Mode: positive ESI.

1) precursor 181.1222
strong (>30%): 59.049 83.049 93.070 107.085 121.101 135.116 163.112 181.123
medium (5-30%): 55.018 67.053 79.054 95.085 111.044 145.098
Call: Ion C11H17O2+, likely [M+H]+ of C11H16O2; structure open. (p = 0.97).
Assigned peaks: m/z 181.123 precursor | m/z 163.112 C11H15O+ | m/z 135.116 C10H15+ | m/z 121.101 C9H13+ | m/z 111.044 C6H7O2+ | m/z 107.085 C8H11+ | m/z 95.085 C7H11+ | m/z 93.070 C7H9+ | m/z 83.049 C5H7O+ | m/z 79.054 C6H7+ | m/z 67.053 C5H7+ | m/z 59.049 C3H7O+ | m/z 55.018 C3H3O+
Candidates for C11H16O2 [M+H]+, with the chance of each: Dihydroactinidiolide, CC1(C)CCCC2(C)OC(=O)C=C12 (26%) | 5-heptylidenefuran-2-one, CCCCCCC=C1C=CC(=O)O1 (6%) | 2-[(E)-hex-1-enyl]-2,3-dihydropyran-6-one, CCCCC=CC1CC=CC(=O)O1 (3%) | not listed (65%)

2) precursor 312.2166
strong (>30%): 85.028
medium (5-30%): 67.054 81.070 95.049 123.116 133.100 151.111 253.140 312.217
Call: Ion formula C17H30NO4+; adduct and structure open. (p = 1.00).
Assigned peaks: m/z 312.217 precursor | m/z 151.111 C10H15O+ | m/z 133.100 C10H13+ | m/z 123.116 C9H15+ | m/z 95.049 C6H7O+ | m/z 85.028 C4H5O2+ | m/z 81.070 C6H9+ | m/z 67.054 C5H7+

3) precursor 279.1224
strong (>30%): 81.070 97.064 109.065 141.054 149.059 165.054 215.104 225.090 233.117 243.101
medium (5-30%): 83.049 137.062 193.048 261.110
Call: Formula C15H18O5 ([M+H]+), rings plus double bonds: 7. No structure assigned.
Assigned peaks: m/z 243.101 C15H15O3+ | m/z 233.117 C14H17O3+ | m/z 225.090 C15H13O2+ | m/z 193.048 C10H9O4+ | m/z 165.054 C9H9O3+ | m/z 149.059 C9H9O2+ | m/z 141.054 C7H9O3+ | m/z 109.065 C7H9O+ | m/z 97.064 C6H9O+ | m/z 83.049 C5H7O+ | m/z 81.070 C6H9+

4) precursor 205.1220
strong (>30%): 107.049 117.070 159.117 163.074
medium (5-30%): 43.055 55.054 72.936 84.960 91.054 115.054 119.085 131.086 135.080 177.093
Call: C13H18O3, seen as [M+H-H2O]+; assigned to 2-Hydroxyibuprofen, CC(C(=O)O)c1ccc(CC(C)(C)O)cc1. (p = 0.92).
Assigned peaks: m/z 163.074 C10H11O2+ | m/z 159.117 C12H15+ | m/z 135.080 C9H11O+ | m/z 131.086 C10H11+ | m/z 119.085 C9H11+ | m/z 117.070 C9H9+ | m/z 115.054 C9H7+ | m/z 107.049 C7H7O+ | m/z 91.054 C7H7+ benzyl/tropylium | m/z 55.054 C4H7+ | m/z 43.055 C3H7+
Candidates for C13H18O3 [M+H-H2O]+, with the chance of each: 2-Hydroxyibuprofen, CC(C(=O)O)c1ccc(CC(C)(C)O)cc1 (92%) | not listed (8%)

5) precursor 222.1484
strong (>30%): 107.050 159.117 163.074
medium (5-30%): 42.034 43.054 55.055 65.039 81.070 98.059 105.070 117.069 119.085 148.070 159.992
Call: Ion formula C13H20NO2+; adduct and structure open. (p = 1.00).
Assigned peaks: m/z 163.074 C10H11O2+ | m/z 159.117 C12H15+ | m/z 119.085 C9H11+ | m/z 117.069 C9H9+ | m/z 107.050 C7H7O+ | m/z 105.070 C8H9+ | m/z 98.059 C5H8NO+ | m/z 81.070 C6H9+ | m/z 65.039 C5H5+ | m/z 43.054 C3H7+ | m/z 42.034 C2H4N+

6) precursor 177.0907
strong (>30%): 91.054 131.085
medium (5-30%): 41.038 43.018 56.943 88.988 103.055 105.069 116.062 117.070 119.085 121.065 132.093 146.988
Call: Ion formula C11H13O2+; adduct and structure open. (p = 1.00).
Assigned peaks: m/z 132.093 C10H12+• | m/z 131.085 C10H11+ | m/z 121.065 C8H9O+ | m/z 119.085 C9H11+ | m/z 117.070 C9H9+ | m/z 116.062 C9H8+• | m/z 105.069 C8H9+ | m/z 91.054 C7H7+ | m/z 43.018 C2H3O+ | m/z 41.038 C3H5+

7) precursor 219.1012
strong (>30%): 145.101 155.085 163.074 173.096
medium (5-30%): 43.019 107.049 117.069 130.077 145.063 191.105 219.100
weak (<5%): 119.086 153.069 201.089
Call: Ion formula C13H15O3+; adduct and structure open. Class: Phenylpropanoic acids. (p = 1.00).
Assigned peaks: m/z 219.100 precursor | m/z 173.096 C12H13O+ | m/z 163.074 C10H11O2+ | m/z 155.085 C12H11+ | m/z 153.069 C12H9+ | m/z 145.101 C11H13+ | m/z 145.063 C10H9O+ | m/z 117.069 C9H9+ | m/z 107.049 C7H7O+ | m/z 43.019 C2H3O+

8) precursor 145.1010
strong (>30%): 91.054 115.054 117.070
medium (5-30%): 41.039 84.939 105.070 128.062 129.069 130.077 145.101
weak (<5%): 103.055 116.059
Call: Ion formula C11H13+; adduct and structure open. (p = 1.00).
Assigned peaks: m/z 145.101 precursor | m/z 130.077 C10H10+• | m/z 129.069 C10H9+ | m/z 117.070 C9H9+ | m/z 115.054 C9H7+ | m/z 105.070 C8H9+ | m/z 91.054 C7H7+ | m/z 41.039 C3H5+

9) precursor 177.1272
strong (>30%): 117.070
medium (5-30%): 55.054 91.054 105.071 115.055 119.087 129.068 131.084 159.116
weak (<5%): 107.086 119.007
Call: Ion formula C12H17O+; adduct and structure open. (p = 1.00).
Assigned peaks: m/z 159.116 C12H15+ | m/z 131.084 C10H11+ | m/z 117.070 C9H9+ | m/z 115.055 C9H7+ | m/z 91.054 C7H7+ | m/z 55.054 C4H7+

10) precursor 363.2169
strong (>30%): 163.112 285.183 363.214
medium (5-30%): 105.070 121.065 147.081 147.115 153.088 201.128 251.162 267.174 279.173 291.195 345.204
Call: Ion formula C21H31O5+; adduct and structure open. (p = 0.99).
Assigned peaks: m/z 363.214 precursor | m/z 345.204 C21H29O4+ | m/z 291.195 C18H27O3+ | m/z 285.183 C19H25O2+ | m/z 279.173 C20H23O+ | m/z 267.174 C19H23O+ | m/z 163.112 C11H15O+ | m/z 147.081 C10H11O+ | m/z 121.065 C8H9O+ | m/z 105.070 C8H9+
Candidates for C21H30O5 [M+H]+, with the chance of each: COC(=O)C1(O)CCC2C3CC=C4CC(=O)CCC4(C)C3C(O)CC21C (30%) | Hydrocortisone, CC12CCC(=O)C=C1CCC1C2C(O)CC2(C)C1CCC2(O)C(=O)CO (17%) | COC1(C(=O)O)CCC2C3CCC4=CC(=O)CCC4(C)C3C(O)CC21C (8%) | not listed (45%)

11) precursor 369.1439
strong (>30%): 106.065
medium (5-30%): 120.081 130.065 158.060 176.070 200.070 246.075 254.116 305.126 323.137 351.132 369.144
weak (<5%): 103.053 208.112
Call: Ion C20H21N2O5+, likely [M+H]+ of C20H20N2O5; structure open. (p = 0.98).
Assigned peaks: m/z 369.144 precursor | m/z 351.132 C20H19N2O4+ | m/z 323.137 C19H19N2O3+ | m/z 254.116 C16H16NO2+ | m/z 246.075 C13H12NO4+ | m/z 208.112 C15H14N+ | m/z 200.070 C12H10NO2+ | m/z 176.070 C10H10NO2+ | m/z 158.060 C10H8NO+ | m/z 130.065 C9H8N+ | m/z 120.081 C8H10N+ | m/z 106.065 C7H8N+ | m/z 103.053 C8H7+
Candidates for C20H20N2O5 [M+H]+, with the chance of each: O=C(O)CC(N=Cc1ccccc1)C(=O)NC(Cc1ccccc1)C(=O)O (in silico) (13%) | O=C(O)CC1NC(c2ccccc2)N(C(Cc2ccccc2)C(=O)O)C1=O (in silico) (5%) | not listed (82%)

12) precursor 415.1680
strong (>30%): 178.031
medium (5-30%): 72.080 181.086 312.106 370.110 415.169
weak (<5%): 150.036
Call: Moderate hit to Diltiazem, COc1ccc(C2Sc3ccccc3N(CCN(C)C)C(=O)C2OC(C)=O)cc1; C22H26N2O4S as [M+H]+. The formula is firmer than the structure.
Assigned peaks: m/z 415.169 precursor | m/z 370.110 C20H20NO4S+ | m/z 178.031 C9H8NOS+ | m/z 150.036 C8H8NS+ | m/z 72.080 C4H10N+

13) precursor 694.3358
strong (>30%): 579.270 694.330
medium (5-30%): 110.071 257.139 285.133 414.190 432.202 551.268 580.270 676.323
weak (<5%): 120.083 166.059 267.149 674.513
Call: Ion C38H44N7O6+, likely [M+H]+ of C38H43N7O6; structure open. (p = 0.97).
Assigned peaks: m/z 694.330 precursor | m/z 676.323 C38H42N7O5+ | m/z 579.270 C33H35N6O4+ | m/z 551.268 C36H33N5O+• | m/z 432.202 C24H26N5O3+ | m/z 267.149 C17H19N2O+ | m/z 110.071 C5H8N3+

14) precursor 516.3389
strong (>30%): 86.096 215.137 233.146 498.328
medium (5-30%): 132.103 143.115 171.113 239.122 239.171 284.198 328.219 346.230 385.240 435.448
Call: Ion C24H46N5O7+, likely [M+H]+ of C24H45N5O7; structure open. (p = 0.92).
Assigned peaks: m/z 498.328 C24H44N5O6+ | m/z 328.219 C11H30N5O6+ | m/z 239.171 C8H23N4O4+ | m/z 171.113 C8H15N2O2+ | m/z 86.096 C5H12N+

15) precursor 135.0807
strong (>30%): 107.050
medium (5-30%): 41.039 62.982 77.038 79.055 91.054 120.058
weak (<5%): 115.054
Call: Ion formula C9H11O+; adduct and structure open. (p = 1.00).
Assigned peaks: m/z 107.050 C7H7O+ | m/z 91.054 C7H7+ | m/z 79.055 C6H7+ | m/z 77.038 C6H5+ | m/z 41.039 C3H5+
Candidates for C9H10O [M+H]+, with the chance of each: anol, CC=Cc1ccc(O)cc1 (30%) | not listed (70%)

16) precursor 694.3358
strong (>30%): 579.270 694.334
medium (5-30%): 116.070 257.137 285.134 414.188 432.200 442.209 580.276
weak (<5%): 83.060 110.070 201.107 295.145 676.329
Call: Ion C38H44N7O6+, likely [M+H]+ of C38H43N7O6; structure open. Class: Polypeptides. (p = 0.96).
Assigned peaks: m/z 694.334 precursor | m/z 579.270 C33H35N6O4+ | m/z 432.200 C24H26N5O3+ | m/z 257.137 C13H21O5+ | m/z 116.070 C5H10NO2+ | m/z 83.060 C4H7N2+

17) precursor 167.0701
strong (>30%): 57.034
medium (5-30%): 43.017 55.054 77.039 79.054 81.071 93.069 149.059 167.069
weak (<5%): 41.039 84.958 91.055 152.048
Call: Ion formula C9H11O3+; adduct and structure open. (p = 1.00).
Assigned peaks: m/z 167.069 precursor | m/z 149.059 C9H9O2+ | m/z 93.069 C7H9+ | m/z 91.055 C7H7+ | m/z 81.071 C6H9+ | m/z 79.054 C6H7+ | m/z 77.039 C6H5+ | m/z 57.034 C3H5O+ | m/z 55.054 C4H7+ | m/z 43.017 C2H3O+ | m/z 41.039 C3H5+

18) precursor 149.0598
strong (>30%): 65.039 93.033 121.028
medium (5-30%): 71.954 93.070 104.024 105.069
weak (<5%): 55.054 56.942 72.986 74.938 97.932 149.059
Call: Ion formula C9H9O2+; adduct and structure open. (p = 1.00).
Assigned peaks: m/z 149.059 precursor | m/z 121.028 C7H5O2+ | m/z 105.069 C8H9+ | m/z 93.070 C7H9+ | m/z 93.033 C6H5O+ | m/z 65.039 C5H5+
Candidates for C9H10O3 [M+H-H2O]+, with the chance of each: 4-ethoxybenzoic acid, CCOc1ccc(C(=O)O)cc1 (7%) | 2-Ethoxybenzoic acid, CCOc1ccccc1C(=O)O (6%) | Ethyl salicylate, CCOC(=O)c1ccccc1O (3%) | not listed (84%)

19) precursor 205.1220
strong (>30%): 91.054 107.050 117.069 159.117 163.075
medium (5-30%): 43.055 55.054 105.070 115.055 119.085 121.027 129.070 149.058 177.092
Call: C13H18O3, seen as [M+H-H2O]+; assigned to 2-Hydroxyibuprofen, CC(C(=O)O)c1ccc(CC(C)(C)O)cc1. (p = 0.91).
Assigned peaks: m/z 163.075 C10H11O2+ | m/z 159.117 C12H15+ | m/z 129.070 C10H9+ | m/z 121.027 C7H5O2+ | m/z 119.085 C9H11+ | m/z 117.069 C9H9+ | m/z 107.050 C7H7O+ | m/z 105.070 C8H9+ | m/z 91.054 C7H7+ benzyl/tropylium | m/z 55.054 C4H7+ | m/z 43.055 C3H7+
Candidates for C13H18O3 [M+H-H2O]+, with the chance of each: 2-Hydroxyibuprofen, CC(C(=O)O)c1ccc(CC(C)(C)O)cc1 (91%) | not listed (9%)

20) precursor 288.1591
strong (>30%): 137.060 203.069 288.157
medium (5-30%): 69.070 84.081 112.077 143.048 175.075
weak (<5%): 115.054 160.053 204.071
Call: Ion formula C17H22NO3+; adduct and structure open. Class: Phenols. (p = 1.00).
Assigned peaks: m/z 288.157 precursor | m/z 203.069 C12H11O3+ | m/z 175.075 C11H11O2+ | m/z 143.048 C10H7O+ | m/z 137.060 C8H9O2+ | m/z 115.054 C9H7+ | m/z 84.081 C5H10N+ | m/z 69.070 C5H9+

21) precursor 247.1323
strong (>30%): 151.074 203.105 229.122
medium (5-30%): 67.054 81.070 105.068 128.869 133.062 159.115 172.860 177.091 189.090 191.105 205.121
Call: Ion formula C15H19O3+; adduct and structure open. (p = 1.00).
Assigned peaks: m/z 229.122 C15H17O2+ | m/z 205.121 C13H17O2+ | m/z 203.105 C13H15O2+ | m/z 191.105 C12H15O2+ | m/z 177.091 C11H13O2+ | m/z 151.074 C9H11O2+ | m/z 81.070 C6H9+ | m/z 67.054 C5H7+
Candidates for C15H20O4 [M+H-H2O]+, with the chance of each: Gamma-CEHC, Cc1c(O)cc2c(c1C)OC(C)(CCC(=O)O)CC2 (35%) | Cc1cc2c(c(C)c1O)CCC(C)(CCC(=O)O)O2 (8%) | Cc1cc(O)c(C)c2c1OC(C)(CCC(=O)O)CC2 (6%) | not listed (51%)

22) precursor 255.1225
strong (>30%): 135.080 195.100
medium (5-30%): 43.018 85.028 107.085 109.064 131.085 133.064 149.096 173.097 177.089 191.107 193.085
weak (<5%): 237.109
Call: Ion C13H19O5+, likely [M+H]+ of C13H18O5; structure open. (p = 0.85).
Assigned peaks: m/z 195.100 C11H15O3+ | m/z 193.085 C11H13O3+ | m/z 149.096 C10H13O+ | m/z 135.080 C9H11O+ | m/z 133.064 C9H9O+ | m/z 131.085 C10H11+ | m/z 109.064 C7H9O+ | m/z 107.085 C8H11+ | m/z 85.028 C4H5O2+ | m/z 43.018 C2H3O+

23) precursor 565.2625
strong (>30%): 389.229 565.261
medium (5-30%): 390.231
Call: Ion C27H42NaO11+, likely [M+Na]+ of C27H42O11; structure open. (p = 0.98).
Assigned peaks: m/z 565.261 precursor | m/z 389.229 C21H34NaO5+
Candidates for C27H42O11 [M+Na]+, with the chance of each: Cortolone-3-glucuronide, CC12CC(OC3OC(C(=O)O)C(O)C(O)C3O)CCC1CCC1C2C(=O)CC2(C)C1CCC2(O)C(O)CO (21%) | CC12CCC(O)CC1CCC1C2C(O)CC2(C)C1CCC2(O)C(=O)COC1OC(C(=O)O)C(O)C(O)C1O (11%) | CC12CCC(OC3OC(C(=O)O)C(O)C(O)C3O)CC1CCC1C2C(O)CC2(C)C1CCC2(O)C(=O)CO (8%) | CC12CC(=O)C(OC3OC(C(=O)O)C(O)C(O)C3O)CC1CCC1C2C(O)CC2(C)C1CCC2(O)CCO (5%) | not listed (55%)

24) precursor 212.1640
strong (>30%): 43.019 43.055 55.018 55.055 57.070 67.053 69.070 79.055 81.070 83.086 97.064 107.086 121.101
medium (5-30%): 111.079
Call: Ion formula C12H22NO2+; adduct and structure open. (p = 0.99).
Assigned peaks: m/z 121.101 C9H13+ | m/z 107.086 C8H11+ | m/z 97.064 C6H9O+ | m/z 83.086 C6H11+ | m/z 81.070 C6H9+ | m/z 69.070 C5H9+ | m/z 67.053 C5H7+ | m/z 57.070 C4H9+ | m/z 55.055 C4H7+ | m/z 55.018 C3H3O+ | m/z 43.055 C3H7+

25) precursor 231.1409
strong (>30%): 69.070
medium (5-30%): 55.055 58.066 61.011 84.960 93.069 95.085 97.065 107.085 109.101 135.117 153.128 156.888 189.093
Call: Ion formula C12H23O2S+; adduct and structure open. (p = 0.99).
Assigned peaks: m/z 189.093 C9H17O2S+ | m/z 135.117 C10H15+ | m/z 109.101 C8H13+ | m/z 107.085 C8H11+ | m/z 97.065 C6H9O+ | m/z 95.085 C7H11+ | m/z 93.069 C7H9+ | m/z 69.070 C5H9+ | m/z 61.011 C2H5S+ | m/z 55.055 C4H7+

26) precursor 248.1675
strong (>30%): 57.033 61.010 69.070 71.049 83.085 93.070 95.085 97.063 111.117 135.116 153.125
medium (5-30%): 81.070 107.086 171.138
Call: Ion formula C12H26NO2S+; adduct and structure open. (p = 0.98).
Assigned peaks: m/z 171.138 C10H19O2+ | m/z 135.116 C10H15+ | m/z 111.117 C8H15+ | m/z 107.086 C8H11+ | m/z 95.085 C7H11+ | m/z 93.070 C7H9+ | m/z 83.085 C6H11+ | m/z 81.070 C6H9+ | m/z 71.049 C4H7O+ | m/z 69.070 C5H9+ | m/z 61.010 C2H5S+ | m/z 57.033 C3H5O+

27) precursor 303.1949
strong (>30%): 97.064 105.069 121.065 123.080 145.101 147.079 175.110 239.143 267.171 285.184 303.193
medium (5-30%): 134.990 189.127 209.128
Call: Ion formula C19H27O3+; adduct and structure open. (p = 1.00).
Assigned peaks: m/z 303.193 precursor | m/z 285.184 C19H25O2+ | m/z 239.143 C17H19O+ | m/z 189.127 C13H17O+ | m/z 145.101 C11H13+ | m/z 123.080 C8H11O+ | m/z 121.065 C8H9O+ | m/z 105.069 C8H9+ | m/z 97.064 C6H9O+
Candidates for C19H26O3 [M+H]+, with the chance of each: 4-Androsten-11beta-ol-3,17-dione, CC12CC(O)C3C(CCC4=CC(=O)CCC43C)C1CCC2=O (26%) | 9alpha-hydroxy-androst-4-ene-3,17-dione, CC12CCC3(O)C(CCC4=CC(=O)CCC43C)C1CCC2=O (12%) | not listed (62%)

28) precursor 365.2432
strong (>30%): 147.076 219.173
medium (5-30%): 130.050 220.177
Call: Ion C20H33N2O4+, likely [M+H]+ of C20H32N2O4; structure open. (p = 0.99).
Assigned peaks: m/z 219.173 C15H23O+ | m/z 147.076 C5H11N2O3+ | m/z 130.050 C5H8NO3+
Candidates for C20H32N2O4 [M+H]+, with the chance of each: CC(C)(C)c1cc(CNC(CCC(N)=O)C(=O)O)cc(C(C)(C)C)c1O (in silico) (22%) | not listed (78%)

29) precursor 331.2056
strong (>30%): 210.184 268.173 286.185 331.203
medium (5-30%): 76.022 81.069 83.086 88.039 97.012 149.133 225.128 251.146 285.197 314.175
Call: Ion formula C16H31N2O3S+; adduct and structure open. (p = 0.96).
Assigned peaks: m/z 331.203 precursor | m/z 268.173 C15H26NOS+ | m/z 251.146 C15H23OS+ | m/z 210.184 C13H24NO+ | m/z 149.133 C11H17+ | m/z 88.039 C3H6NO2+ | m/z 83.086 C6H11+ | m/z 81.069 C6H9+ | m/z 76.022 C2H6NS+

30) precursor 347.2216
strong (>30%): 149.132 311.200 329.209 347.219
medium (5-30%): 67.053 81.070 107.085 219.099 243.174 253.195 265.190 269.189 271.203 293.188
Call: Ion formula C21H31O4+; adduct and structure open. (p = 1.00).
Assigned peaks: m/z 347.219 precursor | m/z 329.209 C21H29O3+ | m/z 311.200 C21H27O2+ | m/z 269.189 C19H25O+ | m/z 253.195 C19H25+ | m/z 243.174 C17H23O+ | m/z 149.132 C11H17+ | m/z 107.085 C8H11+ | m/z 81.070 C6H9+ | m/z 67.053 C5H7+

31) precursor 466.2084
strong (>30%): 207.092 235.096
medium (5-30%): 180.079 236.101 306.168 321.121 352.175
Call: Ion C24H28N5O5+, likely [M+H]+ of C24H27N5O5; structure open. (p = 0.96).
Assigned peaks: m/z 352.175 C19H22N5O2+ | m/z 306.168 C17H24NO4+ | m/z 235.096 C13H15O4+ | m/z 207.092 C14H11N2+ | m/z 180.079 C13H10N+
Candidates for C24H27N5O5 [M+H]+, with the chance of each: CC(C)C(C(=O)O)N(Cc1ccc(-c2ccccc2-c2nn[nH]n2)cc1)C(=O)CCCC(=O)O (in silico) (22%) | not listed (78%)

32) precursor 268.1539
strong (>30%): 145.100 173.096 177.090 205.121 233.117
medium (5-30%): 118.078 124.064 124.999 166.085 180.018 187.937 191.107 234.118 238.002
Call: Ion C14H22NO4+, likely [M+NH4]+ of C14H18O4; structure open. (p = 0.96).
Assigned peaks: m/z 233.117 C14H17O3+ | m/z 205.121 C13H17O2+ | m/z 191.107 C12H15O2+ | m/z 177.090 C11H13O2+ | m/z 173.096 C12H13O+ | m/z 166.085 C9H12NO2+ | m/z 145.100 C11H13+
Candidates for C14H18O4 [M+NH4]+, with the chance of each: COC(=O)C(C)c1ccc(CC(C)C(=O)O)cc1 (in silico) (17%) | not listed (83%)

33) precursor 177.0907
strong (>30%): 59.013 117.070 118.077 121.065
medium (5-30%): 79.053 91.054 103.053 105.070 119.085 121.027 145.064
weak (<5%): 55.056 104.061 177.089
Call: Ion formula C11H13O2+; adduct and structure open. (p = 1.00) Co-elutes with scan 32, which gives this ion as a fragment: possibly formed in the source.
Assigned peaks: m/z 177.089 precursor | m/z 145.064 C10H9O+ | m/z 121.065 C8H9O+ | m/z 119.085 C9H11+ | m/z 118.077 C9H10+• | m/z 117.070 C9H9+ | m/z 105.070 C8H9+ | m/z 103.053 C8H7+ | m/z 91.054 C7H7+ | m/z 79.053 C6H7+ | m/z 59.013 C2H3O2+

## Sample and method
Organism: Homo sapiens
Mass spectrometer: 6545 Q-TOF LC/MS
Data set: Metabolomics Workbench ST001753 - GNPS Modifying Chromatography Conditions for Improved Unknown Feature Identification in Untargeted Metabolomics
Tags: GNPS
